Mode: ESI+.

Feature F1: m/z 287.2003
main peaks [>15%]: 287.200 [precursor]	269.190 [C19H25O+ loss of H2O]	251.179 [C19H23+ loss of 2 H2O]	159.117 [C12H15+]	145.101 [C11H13+]	121.101 [C9H13+] | other peaks [<15%]: 95.086 [C7H11+]	105.070 [C8H9+]	123.081 [C8H11O+]	81.071 [C6H9+]
Which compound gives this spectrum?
Composition C19H27O2+; not identified further. Confidence 1.00. Retention time: 3.0 min.
Possible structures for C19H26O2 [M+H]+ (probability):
CC12CCC3C(CC=C4CCCCC43C)C1CC(=O)C2=O: 0.06
CC12CCC3C(CC=C4CCCC(=O)C43C)C1CCC2=O: 0.04
something else: 0.90

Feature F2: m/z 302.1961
main peaks [>15%]: 302.196 [precursor]	112.076 [C6H10NO+]	140.070 [C7H10NO2+]	266.175 [C15H24NO3+ loss of 2 H2O] | other peaks [<15%]: 184.134 [C10H18NO2+]	86.097 [C5H12N+]	100.076 [C5H10NO+]	101.060 [C5H9O2+]	83.050 [C5H7O+]	84.081 [C5H10N+]
Identity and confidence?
Likely formula C15H27NO5 ([M+H]+, ion C15H28NO5+). Confidence 0.91. Retention time: 2.6 min.

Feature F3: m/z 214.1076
main peaks [>15%]: 86.061 [C4H8NO+]	214.107 [precursor]	88.076 [C4H10NO+]	196.096 [C10H14NO3+ loss of H2O]	87.068	86.097 [C5H12N+] | other peaks [<15%]: 70.066 [C4H8N+]	72.081 [C4H10N+]	150.037	99.044 [C5H7O2+]
Best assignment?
Composition C10H16NO4+; not identified further. Confidence 0.93. Retention time: 3.0 min.

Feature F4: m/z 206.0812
main peaks [>15%]: 188.071 [C11H10NO2+ loss of H2O]	160.076 [C10H10NO+ loss of CH2O2]	206.081 [precursor]	118.065 [C8H8N+ (piece *c1c[nH]c2ccccc12)]	130.065 [C9H8N+ indolylmethyl (quinolinium)]	146.060 [C9H8NO+ loss of C2H4O2]	170.060 [C11H8NO+ loss of 2 H2O]	132.081 [C9H10N+ (piece *Cc1c[nH]c2ccccc12)] | other peaks [<15%]: 144.081 [C10H10N+ loss of CH2O3]	131.072
What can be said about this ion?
C11H11NO3, seen as [M+H]+. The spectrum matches Indolelactic acid, O=C(O)C(O)Cc1c[nH]c2ccccc12 (MSI level 2). Belongs to Organoheterocyclic compounds / Indoles and derivatives. Retention time: 2.8 min.

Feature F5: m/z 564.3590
main peaks [>15%]: 89.060 [C4H9O2+ (piece *CCOCCO)]	133.086 [C6H13O3+ (piece *CCOCCOCCO)]	177.112 [C8H17O4+ (piece *CCOCCOCCOCCO)] | other peaks [<15%]: 72.082	70.066	486.845	86.097	355.737	131.070 [C6H11O3+]	309.163
Best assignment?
[M+NH4]+ of C24H50O13: dodecaethylene glycol, OCCOCCOCCOCCOCCOCCOCCOCCOCCOCCOCCOCCO. Likely class: Organooxygen compounds. Confidence 0.95. Retention time: 3.0 min.
Possible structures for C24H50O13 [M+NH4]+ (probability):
dodecaethylene glycol, OCCOCCOCCOCCOCCOCCOCCOCCOCCOCCOCCOCCO: 0.95
something else: 0.05

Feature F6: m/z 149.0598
main peaks [>15%]: 149.060 [precursor]	121.065 [C8H9O+ loss of CO] | other peaks [<15%]: 122.019	107.049 [C7H7O+ loss of C2H2O]	93.070 [C7H9+ loss of C2O2]	125.961	130.966	107.086	103.054 [C8H7+ loss of CH2O2]	121.101
Identity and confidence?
Composition C9H9O2+; not identified further. Possibly formed in the source. Confidence 1.00. Retention time: 2.6 min.

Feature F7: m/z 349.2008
main peaks [>15%]: 331.190 [C20H27O4+ loss of H2O]	349.200 [precursor]	147.117 [C11H15+]	313.180 [C20H25O3+ loss of 2 H2O]	105.070 [C8H9+]	267.174 [C19H23O+ loss of CH6O4]	249.163	319.191 [C19H27O4+ loss of CH2O]	119.086 [C9H11+]	145.101 [C11H13+]
Identity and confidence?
Precursor ion composition C20H29O5+; no structure assigned. Retention time: 3.0 min.

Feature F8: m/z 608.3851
main peaks [>15%]: 89.060 [C4H9O2+ (piece *CCOCCO)]	133.086 [C6H13O3+ (piece *CCOCCOCCO)] | other peaks [<15%]: 177.112 [C8H17O4+ (piece *CCOCCOCCOCCO)]	87.045 [C4H7O2+]	86.097	131.071 [C6H11O3+]	438.140	92.075
What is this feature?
[M+NH4]+ of C26H54O14: HO-PEG13-OH, OCCOCCOCCOCCOCCOCCOCCOCCOCCOCCOCCOCCOCCO. Likely class: Organooxygen compounds. Confidence 0.97. Retention time: 3.1 min.
Possible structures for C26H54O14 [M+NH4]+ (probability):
HO-PEG13-OH, OCCOCCOCCOCCOCCOCCOCCOCCOCCOCCOCCOCCOCCO: 0.97
something else: 0.03

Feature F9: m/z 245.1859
main peaks [>15%]: 72.081 [C4H10N+]	86.097 [C5H12N+]	146.117 [C7H16NO2+ loss of C5H9NO] | other peaks [<15%]: 132.102 [C6H14NO2+]	245.187 [precursor]	70.066 [C4H8N+]	55.055 [C4H7+]	209.129	185.164 [C10H21N2O+ loss of C2H4O2]	86.061
Which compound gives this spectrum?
Likely formula C12H24N2O3 ([M+H]+, ion C12H25N2O3+). Likely class: Carboxylic acids and derivatives. Confidence 1.00. Retention time: 2.7 min.

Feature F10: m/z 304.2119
main peaks [>15%]: 304.211 [precursor]	286.201 [C15H28NO4+ loss of H2O]	112.076 [C6H10NO+] | other peaks [<15%]: 250.180 [C15H24NO2+ loss of 3 H2O]	84.081 [C5H10N+]	151.112 [C10H15O+]	101.060 [C5H9O2+]	86.097 [C5H12N+]	130.086 [C6H12NO2+]	100.076 [C5H10NO+]
Annotation?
Likely formula C15H29NO5 ([M+H]+, ion C15H30NO5+). Confidence 0.96. Retention time: 2.7 min.

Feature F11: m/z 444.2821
main peaks [>15%]: 72.081 [C4H10N+]	214.118 [C9H16N3O3+]	186.123 [C8H16N3O2+]	231.170 [C11H23N2O3+]	197.092 [C9H13N2O3+] | other peaks [<15%]: 169.097 [C8H13N2O2+]	313.187 [C14H25N4O4+]	86.097 [C5H12N+]	268.165	127.087 [C6H11N2O+]
What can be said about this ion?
Likely formula C20H37N5O6 ([M+H]+, ion C20H38N5O6+). Confidence 0.96. Retention time: 2.7 min.

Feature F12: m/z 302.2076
main peaks [>15%]: 86.097 [C5H12N+]	70.066 [C4H8N+]	143.118 [C7H15N2O+]	242.138 [C12H20NO4+ loss of C2H8N2] | other peaks [<15%]: 171.112	130.086 [C6H12NO2+]	56.050 [C3H6N+]	129.102 [C6H13N2O+]	189.123 [C8H17N2O3+]	84.081 [C5H10N+]
Annotation?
Likely formula C14H27N3O4 ([M+H]+, ion C14H28N3O4+). Confidence 0.95. Retention time: 2.7 min.

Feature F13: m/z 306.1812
main peaks [>15%]: 306.181 [precursor]	289.154 [C16H21N2O3+ loss of NH3]	167.081 [C8H11N2O2+] | other peaks [<15%]: 149.071 [C8H9N2O+]	138.091 [C8H12NO+]	180.102 [C10H14NO2+]	260.115 [C14H16N2O3+•]	232.121 [C13H16N2O2+•]	261.160 [C15H21N2O2+ loss of CH3NO]	261.124 [C14H17N2O3+ loss of C2H7N]
Annotation?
Tentative composition C16H24N3O3+. Confidence 0.86. Retention time: 2.9 min.

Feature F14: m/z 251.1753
main peaks [>15%]: 251.177 [precursor]	101.060 [C5H9O2+]	151.123 [C9H15N2+]	55.055 [C4H7+] | other peaks [<15%]: 83.050 [C5H7O+]	95.061 [C5H7N2+]	199.161	55.051
What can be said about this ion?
Composition C14H23N2O2+; not identified further. Confidence 0.99. Retention time: 2.6 min.

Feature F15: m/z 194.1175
main peaks [>15%]: 194.117 [precursor]	138.128 [C9H16N+ loss of C2O2]	166.123 [C10H16NO+ loss of CO]	124.112 [C8H14N+ loss of C3H2O2]	97.102 [C7H13+ loss of C4H3NO2]	152.107 [C9H14NO+ loss of C2H2O]	135.044 [C8H7O2+ loss of C3H9N] | other peaks [<15%]: 55.055 [C4H7+]	98.060 [C5H8NO+ loss of C6H8O]	69.071 [C5H9+]
Best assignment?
Composition C11H16NO2+; not identified further. Confidence 0.92. Retention time: 3.0 min.

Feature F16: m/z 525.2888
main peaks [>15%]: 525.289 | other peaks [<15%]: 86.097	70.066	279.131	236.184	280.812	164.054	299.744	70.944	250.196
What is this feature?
No annotation. Retention time: 2.9 min.

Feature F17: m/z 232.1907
main peaks [>15%]: 232.191 [precursor]	214.180 [C12H24NO2+ loss of H2O]	112.076 [C6H10NO+]	196.170 [C12H22NO+ loss of 2 H2O]	84.081 [C5H10N+] | other peaks [<15%]: 114.128 [C7H16N+]	101.060 [C5H9O2+]	72.081 [C4H10N+]	130.086 [C6H12NO2+]	55.055 [C4H7+]
Annotation?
Likely formula C12H25NO3 ([M+H]+, ion C12H26NO3+). Confidence 0.98. Retention time: 2.7 min.

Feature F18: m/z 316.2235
main peaks [>15%]: 86.097 [C5H12N+]	157.133 [C8H17N2O+]	185.129 [C9H17N2O2+]	203.139 [C9H19N2O3+] | other peaks [<15%]: 132.102 [C6H14NO2+]	70.066 [C4H8N+]	297.221	72.081	69.070	129.102
Identity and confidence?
Likely formula C15H29N3O4 ([M+H]+, ion C15H30N3O4+). Confidence 0.98. Retention time: 2.7 min.
Possible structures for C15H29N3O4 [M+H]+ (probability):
Leu-Ala-Leu, CC(C)CC(N)C(=O)NC(C)C(=O)NC(CC(C)C)C(=O)O: 0.13
something else: 0.87

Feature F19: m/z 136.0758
main peaks [>15%]: 136.076 [precursor]	91.055 [C7H7+ loss of CH3NO]	93.070 [C7H9+ loss of HNCO] | other peaks [<15%]: 95.050 [C6H7O+ loss of C2H3N]	119.049 [C8H7O+ loss of NH3]	107.086	79.055 [C6H7+ loss of C2H3NO]	108.081 [C7H10N+ loss of CO]	67.055 [C5H7+ loss of C3H3NO]	81.070 [C6H9+ loss of C2HNO]
Identity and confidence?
Composition C8H10NO+; not identified further. Possibly formed in the source. Confidence 1.00. Retention time: 2.9 min.

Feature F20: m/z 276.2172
main peaks [>15%]: 276.217 [precursor]	258.206 [C14H28NO3+ loss of H2O]	174.113 [C8H16NO3+]	81.070 [C6H9+] | other peaks [<15%]: 101.060 [C5H9O2+]	141.128 [C9H17O+]	100.076 [C5H10NO+]	158.154 [C9H20NO+]	118.087 [C5H12NO2+]	240.195 [C14H26NO2+ loss of 2 H2O]
What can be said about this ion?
Likely formula C14H29NO4 ([M+H]+, ion C14H30NO4+). Confidence 0.95. Retention time: 2.7 min.

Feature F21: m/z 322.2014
main peaks [>15%]: 322.201 [precursor]	204.138 [C13H18NO+]	198.113 [C10H16NO3+]	222.149 [C13H20NO2+]	180.102 [C10H14NO2+] | other peaks [<15%]: 101.060 [C5H9O2+]	126.091 [C7H12NO+]	86.097 [C5H12N+]	83.086 [C6H11+]	55.055 [C4H7+]
Best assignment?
Composition C18H28NO4+; not identified further. Confidence 0.97. Retention time: 3.0 min.

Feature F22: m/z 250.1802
main peaks [>15%]: 250.180 [precursor]	150.128 [C10H16N+]	101.060 [C5H9O2+] | other peaks [<15%]: 55.055 [C4H7+]	207.113	107.049 [C7H7O+]	191.106 [C12H15O2+ loss of C3H9N]	233.152	83.050 [C5H7O+]	72.081 [C4H10N+]
What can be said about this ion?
Composition C15H24NO2+; not identified further. Confidence 1.00. Retention time: 2.9 min.

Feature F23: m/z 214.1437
main peaks [>15%]: 126.091 [C7H12NO+ loss of C4H8O2]	83.086 [C6H11+]	196.133 [C11H18NO2+ loss of H2O] | other peaks [<15%]: 214.144 [precursor]	55.055 [C4H7+]	86.097 [C5H12N+]	72.081 [C4H10N+]	196.097	86.061 [C4H8NO+]	70.066
Which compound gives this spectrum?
Composition C11H20NO3+; not identified further. Confidence 1.00. Retention time: 2.8 min.

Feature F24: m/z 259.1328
main peaks [>15%]: 186.104 [C13H14O+•]	259.133 [precursor]	199.112 [C14H15O+ loss of C2H4O2] | other peaks [<15%]: 86.097	244.109 [C15H16O3+•]	187.107	213.127	146.117	185.096
Best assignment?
Precursor ion composition C16H19O3+; no structure assigned. Retention time: 3.0 min.

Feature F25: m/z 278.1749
main peaks [>15%]: 149.096 [C10H13O+]	74.024 [C2H4NO2+]	278.173 [precursor]	189.128 [C13H17O+ loss of C3H7NO2] | other peaks [<15%]: 104.053	120.081 [C8H10N+]	86.097 [C5H12N+]	146.118 [C7H16NO2+]	205.159 [C14H21O+ loss of C2H3NO2]	56.050 [C3H6N+]
Best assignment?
Composition C16H24NO3+; not identified further. Confidence 0.99. Retention time: 3.0 min.

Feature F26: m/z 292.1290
main peaks [>15%]: 166.086 [C9H12NO2+]	274.118 [C14H16N3O3+ loss of H2O]	178.061 [C8H8N3O2+]	228.113 [C13H14N3O+ loss of CH2O2 + H2O]	161.074	246.123 [C13H16N3O2+ loss of CH2O2] | other peaks [<15%]: 167.089	292.131 [precursor]	168.102 [C9H14NO2+]	144.048
Identity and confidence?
Likely formula C14H17N3O4 ([M+H]+, ion C14H18N3O4+). Confidence 0.88. Retention time: 3.0 min.

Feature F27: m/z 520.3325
main peaks [>15%]: 89.060 [C4H9O2+ (piece *CCOCCO)]	133.086 [C6H13O3+ (piece *CCOCCOCCO)]	177.112 [C8H17O4+ (piece *CCOCCOCCOCCO)] | other peaks [<15%]: 87.044 [C4H7O2+]	503.308 [C22H47O12+ loss of NH3]	86.097	107.070	221.138 [C10H21O5+ (piece *CCOCCOCCOCCOCCO)]	70.066	131.070 [C6H11O3+]
Identity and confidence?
C22H46O12, seen as [M+NH4]+. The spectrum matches undecaethylene glycol, OCCOCCOCCOCCOCCOCCOCCOCCOCCOCCOCCO (MSI level 2). (Organooxygen compounds). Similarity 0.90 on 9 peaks. Retention time: 2.9 min.

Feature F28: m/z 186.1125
main peaks [>15%]: 126.091 [C7H12NO+ loss of C2H4O2]	186.112 [precursor] | other peaks [<15%]: 83.086 [C6H11+]	86.097 [C5H12N+]	127.095	55.055
Identity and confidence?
Composition C9H16NO3+; not identified further. Confidence 0.99. Retention time: 2.6 min.

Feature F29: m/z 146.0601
main peaks [>15%]: 118.065 [C8H8N+ loss of CO]	146.060 [precursor]	122.019 | other peaks [<15%]: 91.055 [C7H7+ loss of C2HNO]	124.015	72.081	119.069	84.081	97.008
What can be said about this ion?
Composition C9H8NO+; not identified further. Likely class: Indoles and derivatives. Confidence 1.00. Retention time: 2.9 min.

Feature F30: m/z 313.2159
main peaks [>15%]: 149.060 [C9H9O2+]	313.217 [precursor]	249.164 [C19H21+ loss of C2H8O2]	295.205	267.174 [C19H23O+ loss of C2H6O]	295.168	145.101 [C11H13+] | other peaks [<15%]: 119.086 [C9H11+]	189.127 [C13H17O+]	133.101 [C10H13+]
What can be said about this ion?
Composition C21H29O2+; not identified further. Likely class: Steroids and steroid derivatives. Confidence 0.99. Retention time: 3.0 min.

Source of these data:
Organism or sample type: Rattus norvegicus
Instrument: Q Exactive
Sleep: ad libitum
Material: feces
Extract: methanol-water methanol-water (1:1)
Method: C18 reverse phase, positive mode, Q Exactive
Strain: Sprague Dawley
Treatment: prebiotic diet (GOS and polydextrose)
Latitude and longitude as deposited: 42.06 N, 87.67 W
Time: time point 3
Project: ONR Primary - Stool and Plasma
